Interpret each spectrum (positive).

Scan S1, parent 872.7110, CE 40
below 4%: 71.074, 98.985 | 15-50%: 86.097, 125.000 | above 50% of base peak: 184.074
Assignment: Lipid: PC 42:1 (C50H98NO8P, [M+H]+). Retention 8.3 min.
Peak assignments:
  m/z 184.074 C5H15NO4P+
  m/z 125.000 C2H6O4P+
  m/z 86.097 C5H12N+

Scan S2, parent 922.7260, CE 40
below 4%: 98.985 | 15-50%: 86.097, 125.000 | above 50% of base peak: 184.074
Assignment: phosphatidylcholine; PC 46:4; C54H100NO8P; [M+H]+. Retention 8.3 min.
Peak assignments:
  m/z 184.074 C5H15NO4P+
  m/z 125.000 C2H6O4P+
  m/z 86.097 C5H12N+

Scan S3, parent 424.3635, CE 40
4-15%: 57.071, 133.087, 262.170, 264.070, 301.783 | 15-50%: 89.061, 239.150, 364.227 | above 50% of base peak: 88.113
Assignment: Ion formula C22H50NO6+; adduct and structure open. (p = 0.94). Retention 8.3 min.
Peak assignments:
  m/z 239.150 C10H23O6+ (C12H27N lost)
  m/z 57.071 C4H9+

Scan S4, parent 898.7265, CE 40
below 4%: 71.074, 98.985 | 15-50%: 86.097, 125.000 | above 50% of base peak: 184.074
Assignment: Fragments are those of a phosphatidylcholine. Mass fits PC 44:2, C52H100NO8P, as [M+H]+. Retention 8.3 min.
Peak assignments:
  m/z 184.074 C5H15NO4P+
  m/z 125.000 C2H6O4P+
  m/z 86.097 C5H12N+

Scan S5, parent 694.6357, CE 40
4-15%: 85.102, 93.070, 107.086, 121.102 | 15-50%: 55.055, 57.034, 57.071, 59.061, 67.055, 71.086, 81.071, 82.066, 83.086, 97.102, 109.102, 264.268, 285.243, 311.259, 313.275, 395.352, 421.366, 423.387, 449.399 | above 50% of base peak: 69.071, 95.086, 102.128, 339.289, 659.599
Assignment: Ion formula C43H84NO5+; adduct and structure open. Likely class: Glycerolipids. (p = 0.92). Retention 8.3 min.
Peak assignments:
  m/z 659.599 C43H79O4+ (H2O + NH3 lost)
  m/z 423.387 C27H51O3+
  m/z 313.275 C19H37O3+
  m/z 311.259 C19H35O3+
  m/z 121.102 C9H13+
  m/z 109.102 C8H13+
  m/z 107.086 C8H11+
  m/z 97.102 C7H13+
  m/z 95.086 C7H11+
  m/z 93.070 C7H9+
  m/z 85.102 C6H13+
  m/z 83.086 C6H11+
  m/z 81.071 C6H9+
  m/z 71.086 C5H11+
  m/z 69.071 C5H9+
  m/z 67.055 C5H7+
  m/z 57.071 C4H9+
  m/z 57.034 C3H5O+
  m/z 55.055 C4H7+

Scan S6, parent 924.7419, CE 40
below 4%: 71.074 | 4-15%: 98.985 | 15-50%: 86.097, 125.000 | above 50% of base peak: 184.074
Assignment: PC 46:3, C54H102NO8P, [M+H]+; phosphatidylcholine by its class-specific fragments. Sum composition; the individual chains are not resolved. Retention 8.3 min.
Peak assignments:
  m/z 184.074 C5H15NO4P+
  m/z 125.000 C2H6O4P+
  m/z 98.985 H4O4P+
  m/z 86.097 C5H12N+

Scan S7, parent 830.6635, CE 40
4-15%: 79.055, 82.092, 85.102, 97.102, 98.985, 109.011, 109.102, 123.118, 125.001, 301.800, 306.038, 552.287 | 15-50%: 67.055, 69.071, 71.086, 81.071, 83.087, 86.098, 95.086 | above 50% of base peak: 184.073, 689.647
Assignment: Ion formula C47H93NO8P+; adduct and structure open. (p = 0.99). Retention 8.3 min.
Peak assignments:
  m/z 689.647 C45H85O4+ (C2H8NO4P lost)
  m/z 184.073 C9H12O4+•
  m/z 125.001 C2H6O4P+
  m/z 123.118 C9H15+
  m/z 109.102 C8H13+
  m/z 98.985 H4O4P+
  m/z 97.102 C7H13+
  m/z 95.086 C7H11+
  m/z 86.098 C5H12N+
  m/z 85.102 C6H13+
  m/z 83.087 C6H11+
  m/z 81.071 C6H9+
  m/z 79.055 C6H7+
  m/z 71.086 C5H11+
  m/z 69.071 C5H9+
  m/z 67.055 C5H7+

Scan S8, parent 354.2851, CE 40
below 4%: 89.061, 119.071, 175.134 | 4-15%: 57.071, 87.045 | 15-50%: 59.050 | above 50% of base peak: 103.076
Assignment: Likely formula C17H36O6 ([M+NH4]+, ion C17H40NO6+). Likely class: Organooxygen compounds. (p = 0.95). Retention 8.3 min.
Chance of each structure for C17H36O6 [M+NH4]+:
  CCCCOCCOCCOCOCCOCCOCCCC, p=0.38
  not listed, p=0.62
Peak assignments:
  m/z 103.076 C5H11O2+
  m/z 87.045 C4H7O2+
  m/z 59.050 C3H7O+
  m/z 57.071 C4H9+

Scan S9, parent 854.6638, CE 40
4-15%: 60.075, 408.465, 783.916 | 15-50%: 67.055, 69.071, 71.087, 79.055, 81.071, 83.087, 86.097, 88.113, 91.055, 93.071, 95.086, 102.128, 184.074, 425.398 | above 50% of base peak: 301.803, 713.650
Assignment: Ion formula C49H93NO8P+; adduct and structure open. Likely class: Glycerophospholipids. (p = 0.99). Retention 8.3 min.
Peak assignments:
  m/z 713.650 C47H85O4+ (C2H8NO4P lost)
  m/z 184.074 C5H15NO4P+
  m/z 102.128 C6H16N+
  m/z 95.086 C7H11+
  m/z 93.071 C7H9+
  m/z 91.055 C7H7+
  m/z 88.113 C5H14N+
  m/z 86.097 C5H12N+
  m/z 83.087 C6H11+
  m/z 81.071 C6H9+
  m/z 79.055 C6H7+
  m/z 71.087 C5H11+
  m/z 69.071 C5H9+
  m/z 67.055 C5H7+

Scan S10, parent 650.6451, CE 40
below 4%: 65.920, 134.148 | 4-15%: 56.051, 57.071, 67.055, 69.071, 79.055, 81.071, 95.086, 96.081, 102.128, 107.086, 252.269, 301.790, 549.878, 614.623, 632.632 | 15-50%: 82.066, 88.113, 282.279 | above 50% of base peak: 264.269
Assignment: Head-group and chain ions give ceramide: Cer 18:1;O2/24:0, C42H83NO3, [M+H]+. Retention 8.3 min.
Peak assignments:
  m/z 107.086 C8H11+
  m/z 102.128 C6H16N+
  m/z 96.081 C6H10N+
  m/z 95.086 C7H11+
  m/z 88.113 C5H14N+
  m/z 82.066 C5H8N+
  m/z 81.071 C6H9+
  m/z 79.055 C6H7+
  m/z 69.071 C5H9+
  m/z 67.055 C5H7+
  m/z 57.071 C4H9+
  m/z 56.051 C3H6N+

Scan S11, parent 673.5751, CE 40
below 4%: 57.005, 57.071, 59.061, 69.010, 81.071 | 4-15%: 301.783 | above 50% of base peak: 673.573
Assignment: Unassigned. Retention 8.3 min.

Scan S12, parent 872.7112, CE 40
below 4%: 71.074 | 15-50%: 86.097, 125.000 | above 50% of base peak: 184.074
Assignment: PC 42:1, C50H98NO8P, [M+H]+; phosphatidylcholine by its class-specific fragments. Retention 8.3 min.
Peak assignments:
  m/z 184.074 C5H15NO4P+
  m/z 125.000 C2H6O4P+
  m/z 86.097 C5H12N+

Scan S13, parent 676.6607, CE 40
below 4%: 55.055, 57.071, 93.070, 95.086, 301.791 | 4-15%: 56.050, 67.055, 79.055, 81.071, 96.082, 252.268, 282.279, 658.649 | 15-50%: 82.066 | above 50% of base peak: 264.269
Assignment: ceramide; Cer 18:1;O2/26:1; C44H85NO3; [M+H]+. Retention 8.3 min.
Peak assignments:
  m/z 96.082 C6H10N+
  m/z 82.066 C5H8N+
  m/z 81.071 C6H9+
  m/z 79.055 C6H7+
  m/z 67.055 C5H7+
  m/z 56.050 C3H6N+

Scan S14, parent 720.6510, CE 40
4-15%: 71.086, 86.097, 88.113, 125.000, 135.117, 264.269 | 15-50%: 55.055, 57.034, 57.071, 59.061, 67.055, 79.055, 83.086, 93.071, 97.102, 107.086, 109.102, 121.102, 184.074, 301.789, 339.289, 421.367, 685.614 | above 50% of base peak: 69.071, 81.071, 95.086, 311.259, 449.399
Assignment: Level 4: C45H86NO5+. Retention 8.3 min.
Peak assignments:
  m/z 184.074 C9H12O4+•
  m/z 135.117 C10H15+
  m/z 121.102 C9H13+
  m/z 109.102 C8H13+
  m/z 107.086 C8H11+
  m/z 97.102 C7H13+
  m/z 95.086 C7H11+
  m/z 93.071 C7H9+
  m/z 88.113 C5H14N+
  m/z 86.097 C5H12N+
  m/z 83.086 C6H11+
  m/z 81.071 C6H9+
  m/z 79.055 C6H7+
  m/z 71.086 C5H11+
  m/z 69.071 C5H9+
  m/z 67.055 C5H7+
  m/z 57.071 C4H9+
  m/z 57.034 C3H5O+
  m/z 55.055 C4H7+

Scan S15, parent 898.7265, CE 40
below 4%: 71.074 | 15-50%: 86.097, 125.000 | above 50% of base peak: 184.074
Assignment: Fragments are those of a phosphatidylcholine. Mass fits PC 44:2, C52H100NO8P, as [M+H]+. Retention 8.4 min.
Peak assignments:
  m/z 184.074 C5H15NO4P+
  m/z 125.000 C2H6O4P+
  m/z 86.097 C5H12N+

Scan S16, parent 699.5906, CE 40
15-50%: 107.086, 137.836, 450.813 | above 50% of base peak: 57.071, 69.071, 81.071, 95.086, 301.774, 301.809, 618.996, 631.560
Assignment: Best ion formula, uncertain: C43H80NaO5+. Retention 8.4 min.
Peak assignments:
  m/z 107.086 C8H11+
  m/z 95.086 C7H11+
  m/z 81.071 C6H9+
  m/z 69.071 C5H9+
  m/z 57.071 C4H9+

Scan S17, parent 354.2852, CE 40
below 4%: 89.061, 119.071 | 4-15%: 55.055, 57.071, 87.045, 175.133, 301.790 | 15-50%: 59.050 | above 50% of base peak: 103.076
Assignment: Likely formula C17H36O6 ([M+NH4]+, ion C17H40NO6+). (p = 0.95). Retention 8.4 min.
Chance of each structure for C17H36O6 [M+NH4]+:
  CCCCOCCOCCOCOCCOCCOCCCC, p=0.38
  not listed, p=0.62
Peak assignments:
  m/z 175.133 C9H19O3+ (C8H21NO3 lost)
  m/z 103.076 C5H11O2+
  m/z 87.045 C4H7O2+
  m/z 59.050 C3H7O+
  m/z 57.071 C4H9+
  m/z 55.055 C4H7+

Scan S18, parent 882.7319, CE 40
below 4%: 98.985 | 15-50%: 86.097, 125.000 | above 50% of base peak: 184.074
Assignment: [M+H]+ of PC O-44:3, C52H100NO7P (rule-based lipid annotation). Only the total of carbons and double bonds is known. Retention 8.4 min.
Peak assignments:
  m/z 184.074 C5H15NO4P+
  m/z 125.000 C2H6O4P+
  m/z 86.097 C5H12N+

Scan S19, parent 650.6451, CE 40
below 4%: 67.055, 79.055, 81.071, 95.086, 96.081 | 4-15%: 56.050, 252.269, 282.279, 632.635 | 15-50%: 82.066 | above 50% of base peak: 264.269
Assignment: [M+H]+ of Cer 18:1;O2/24:0, C42H83NO3 (rule-based lipid annotation). Retention 8.4 min.
Peak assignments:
  m/z 82.066 C5H8N+
  m/z 56.050 C3H6N+

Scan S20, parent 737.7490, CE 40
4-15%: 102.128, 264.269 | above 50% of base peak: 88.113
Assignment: Level 4: C47H96N2O3 | [M+H]+. Retention 8.4 min.
Peak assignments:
  m/z 102.128 C6H16N+
  m/z 88.113 C5H14N+

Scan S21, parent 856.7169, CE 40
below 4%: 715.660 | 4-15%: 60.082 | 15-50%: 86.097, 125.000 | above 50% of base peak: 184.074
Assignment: [M+H]+ of PC O-42:2, C50H98NO7P (rule-based lipid annotation). Sum composition; the individual chains are not resolved. Retention 8.4 min.
Peak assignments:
  m/z 184.074 C5H15NO4P+
  m/z 125.000 C2H6O4P+
  m/z 86.097 C5H12N+
  m/z 60.082 C3H10N+

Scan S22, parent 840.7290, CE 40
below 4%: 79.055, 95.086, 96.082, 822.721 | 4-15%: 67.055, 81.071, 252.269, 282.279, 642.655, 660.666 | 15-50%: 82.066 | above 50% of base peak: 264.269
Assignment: Head-group and chain ions give hexosylceramide: HexCer 18:1;O2/26:0, C50H97NO8, [M+H]+. Double-bond positions are not determined. Retention 8.5 min.
Peak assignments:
  m/z 82.066 C5H8N+
  m/z 81.071 C6H9+
  m/z 67.055 C5H7+

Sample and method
Sample origin: Homo sapiens; Rickettsia parkeri
MS platform: Thermo Q Exactive HF hybrid Orbitrap
Strain: A549
Material: A549 cells
Time: 4 days
Treatment: Rickettsia parkeri infection
Title: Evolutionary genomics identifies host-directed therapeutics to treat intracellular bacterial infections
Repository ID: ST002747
